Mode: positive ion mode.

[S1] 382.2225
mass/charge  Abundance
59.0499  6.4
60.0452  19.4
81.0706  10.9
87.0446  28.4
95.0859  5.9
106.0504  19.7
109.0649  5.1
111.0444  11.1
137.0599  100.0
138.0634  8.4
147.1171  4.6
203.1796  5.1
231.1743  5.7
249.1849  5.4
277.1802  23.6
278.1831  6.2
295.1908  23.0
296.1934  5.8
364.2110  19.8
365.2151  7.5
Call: Composition C20H32NO6+; not identified further. (p = 0.99). Retention 19.1 min.

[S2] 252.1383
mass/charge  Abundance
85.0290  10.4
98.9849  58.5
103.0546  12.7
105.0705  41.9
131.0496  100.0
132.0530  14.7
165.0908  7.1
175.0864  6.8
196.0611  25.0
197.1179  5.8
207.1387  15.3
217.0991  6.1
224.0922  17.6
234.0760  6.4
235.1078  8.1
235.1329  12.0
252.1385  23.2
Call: Peaks explained: 131.0496 C9H7O+, 105.0705 C8H9+, 103.0546 C8H7+. Composition C17H18NO+; not identified further. (p = 0.99). Retention 19.8 min.

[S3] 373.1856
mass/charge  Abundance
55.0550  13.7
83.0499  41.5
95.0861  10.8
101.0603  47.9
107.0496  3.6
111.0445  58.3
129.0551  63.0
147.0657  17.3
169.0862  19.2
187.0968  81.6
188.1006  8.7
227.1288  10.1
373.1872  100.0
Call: Main product ions: 187.0968 C9H15O4+, 169.0862 C9H13O3+, 129.0551 C6H9O3+, 111.0445 C6H7O2+, 101.0603 C5H9O2+, 83.0499 C5H7O+. Composition C18H29O8+; not identified further. (p = 0.96). Retention 19.6 min.

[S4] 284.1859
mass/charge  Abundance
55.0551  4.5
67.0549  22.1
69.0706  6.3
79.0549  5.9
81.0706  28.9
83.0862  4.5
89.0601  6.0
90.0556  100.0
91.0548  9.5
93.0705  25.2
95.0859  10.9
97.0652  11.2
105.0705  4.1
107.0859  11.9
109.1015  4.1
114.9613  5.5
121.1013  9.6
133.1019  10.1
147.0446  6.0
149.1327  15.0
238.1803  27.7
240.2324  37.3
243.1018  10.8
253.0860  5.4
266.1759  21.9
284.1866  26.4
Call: Composition C15H26NO4+; not identified further. (p = 0.99). Retention 19.7 min.

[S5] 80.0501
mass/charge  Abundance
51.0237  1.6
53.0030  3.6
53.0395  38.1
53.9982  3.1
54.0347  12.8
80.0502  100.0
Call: Not annotated. Retention 19.1 min.

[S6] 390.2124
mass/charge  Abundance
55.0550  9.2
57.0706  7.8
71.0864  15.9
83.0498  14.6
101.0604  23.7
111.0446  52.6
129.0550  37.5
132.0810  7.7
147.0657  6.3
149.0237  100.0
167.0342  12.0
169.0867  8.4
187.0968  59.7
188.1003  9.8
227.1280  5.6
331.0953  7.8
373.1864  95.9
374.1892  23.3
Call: Assigned ions: 373.1864 C18H29O8+, 187.0968 C9H15O4+, 149.0237 C8H5O3+, 111.0446 C6H7O2+. Composition C18H32NO8+; not identified further. (p = 0.98). Retention 19.6 min.

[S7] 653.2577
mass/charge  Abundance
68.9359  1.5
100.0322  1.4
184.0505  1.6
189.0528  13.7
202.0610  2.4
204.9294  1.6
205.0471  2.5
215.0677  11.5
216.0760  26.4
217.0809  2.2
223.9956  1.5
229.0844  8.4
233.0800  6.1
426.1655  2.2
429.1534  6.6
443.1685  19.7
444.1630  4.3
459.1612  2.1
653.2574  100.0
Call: Main product ions: 443.1685 C22H28NaO8+, 429.1534 C21H26NaO8+, 229.0844 C12H14NaO3+, 189.0528 C9H10NaO3+. C33H42NaO12+; most likely C33H42O12 as [M+Na]+. No structure assigned. (p = 0.97). Retention 19.3 min.

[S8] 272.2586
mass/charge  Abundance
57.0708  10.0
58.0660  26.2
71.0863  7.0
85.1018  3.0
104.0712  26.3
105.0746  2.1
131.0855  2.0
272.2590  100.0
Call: Fragments: 104.0712 C4H10NO2+, 85.1018 C6H13+, 71.0863 C5H11+, 58.0660 C3H8N+, 57.0708 C4H9+. C16H34NO2+; most likely C16H33NO2 as [M+H]+. No structure assigned. Likely class: Carboxylic acids and derivatives. (p = 0.91). Retention 20.0 min.
Possible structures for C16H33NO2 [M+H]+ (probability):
2-(Dodecyldimethylammonio)acetate, CCCCCCCCCCCC[N+](C)(C)CC(=O)[O-], p=61%
something else, p=39%

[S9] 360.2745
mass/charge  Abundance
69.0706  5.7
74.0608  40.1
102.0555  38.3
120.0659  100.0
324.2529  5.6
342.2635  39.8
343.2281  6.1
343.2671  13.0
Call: Fragments: 120.0659 C4H10NO3+, 74.0608 C3H8NO+. C19H38NO5+; most likely C19H37NO5 as [M+H]+. No structure assigned. Likely class: Carboxylic acids and derivatives. (p = 0.99). Retention 19.1 min.

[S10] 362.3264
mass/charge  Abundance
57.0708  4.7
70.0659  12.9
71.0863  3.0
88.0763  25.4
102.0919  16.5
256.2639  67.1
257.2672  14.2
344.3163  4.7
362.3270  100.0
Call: Assigned ions: 256.2639 C16H34NO+, 102.0919 C5H12NO+, 88.0763 C4H10NO+. C20H44NO4+; most likely C20H43NO4 as [M+H]+. No structure assigned. (p = 0.97). Retention 19.7 min.
Possible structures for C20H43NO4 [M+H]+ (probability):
CCCCCCCCCCCCN(CCO)CCOCCOCCO (in silico), p=15%
CCCCCCCCCCCCN(CCOCCO)CCOCCO, p=6%
something else, p=79%

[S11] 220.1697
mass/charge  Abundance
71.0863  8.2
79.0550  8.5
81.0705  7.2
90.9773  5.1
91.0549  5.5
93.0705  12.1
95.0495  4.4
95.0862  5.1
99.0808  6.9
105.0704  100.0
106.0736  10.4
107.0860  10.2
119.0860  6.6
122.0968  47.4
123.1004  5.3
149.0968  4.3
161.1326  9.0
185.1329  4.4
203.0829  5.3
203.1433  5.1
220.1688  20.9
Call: Peaks explained: 122.0968 C8H12N+, 107.0860 C8H11+, 105.0704 C8H9+, 93.0705 C7H9+. C14H22NO+; most likely C14H21NO as [M+H]+. No structure assigned. Likely class: Fatty Acyls. (p = 0.99). Retention 19.2 min.
Possible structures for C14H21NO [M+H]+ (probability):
Phenylethylamide 219.2, CCCCCC(=O)NCCc1ccccc1, p=13%
something else, p=87%

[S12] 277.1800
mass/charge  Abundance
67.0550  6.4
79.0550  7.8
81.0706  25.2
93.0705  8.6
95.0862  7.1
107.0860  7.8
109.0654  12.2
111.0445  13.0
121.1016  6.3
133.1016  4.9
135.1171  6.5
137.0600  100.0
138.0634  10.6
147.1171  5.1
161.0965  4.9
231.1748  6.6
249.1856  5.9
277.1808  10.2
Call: Main product ions: 137.0600 C8H9O2+, 111.0445 C6H7O2+, 109.0654 C7H9O+, 81.0706 C6H9+. Composition C17H25O3+; not identified further. (p = 1.00). Retention 19.3 min.

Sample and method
Source: Cyrtopodium glutiniferum
Mass spectrometer: Q Exactive Plus
Preparation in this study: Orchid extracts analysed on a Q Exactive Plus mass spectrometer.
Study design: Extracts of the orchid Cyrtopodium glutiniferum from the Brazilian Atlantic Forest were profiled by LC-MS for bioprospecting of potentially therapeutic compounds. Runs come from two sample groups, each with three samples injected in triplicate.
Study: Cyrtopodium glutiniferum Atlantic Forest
